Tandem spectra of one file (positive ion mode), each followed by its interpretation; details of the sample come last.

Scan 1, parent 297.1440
67.054 0.04 (C5H7+)
70.065 0.09 (C4H8N+)
81.045 0.08 (C4H5N2+)
84.081 0.57 (C5H10N+)
86.096 0.07 (C5H12N+)
110.071 0.04
122.071 0.21
126.055 0.22 (C6H8NO2+)
126.091 0.04 (C7H12NO+)
130.086 0.13 (C6H12NO2+)
136.061 0.06 (C4H10NO4+)
191.117 0.05 (C11H15N2O+)
192.100 0.11
210.112 0.04 (C11H16NO3+)
251.139 0.04 (C13H19N2O3+)
255.133 0.05 (C12H19N2O4+)
279.073 0.09
297.143 1.00 (C14H21N2O5+ precursor)
C14H21N2O5+; most likely C14H20N2O5 as [M+H]+. No structure assigned. Confidence 0.97. RT 3.0 min.

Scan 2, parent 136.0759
91.054 1.00 (C7H7+)
119.035 0.02
136.075 0.22 (C8H10NO+ precursor)
The ion is C8H10NO+. Confidence 1.00. RT 3.0 min.

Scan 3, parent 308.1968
60.045 0.06 (C2H6NO+)
67.054 0.04 (C5H7+)
70.065 0.15 (C4H8N+)
72.081 0.05 (C4H10N+)
84.044 0.04 (C4H6NO+)
84.081 0.81 (C5H10N+)
85.064 0.04 (C5H9O+)
86.060 0.04 (C4H8NO+)
86.096 0.15 (C5H12N+)
120.081 0.06 (C8H10N+)
126.091 0.05 (C7H12NO+)
130.086 0.23 (C6H12NO2+)
137.107 0.30 (C8H13N2+)
156.076 0.03
172.096 0.05 (C8H14NO3+)
221.165 0.04 (C13H21N2O+)
264.205 0.04
308.196 1.00 (C16H26N3O3+ precursor)
The ion is C16H26N3O3+. Confidence 1.00. RT 3.0 min.
Ranked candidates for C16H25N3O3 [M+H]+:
- 9% CC(=O)NC(CCCCn1c(C)nc2c1CCCC2)C(=O)O (in silico)
- 4% CC(=O)NC(CCCCn1ccnc1C1CCCC1)C(=O)O (in silico)
- 87% something else

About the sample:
Organism: Mus musculus
MS platform: Q Exactive
Run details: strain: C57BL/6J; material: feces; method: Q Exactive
Title: Hyperglycemic Gut Antibiotic Resilience
Keywords: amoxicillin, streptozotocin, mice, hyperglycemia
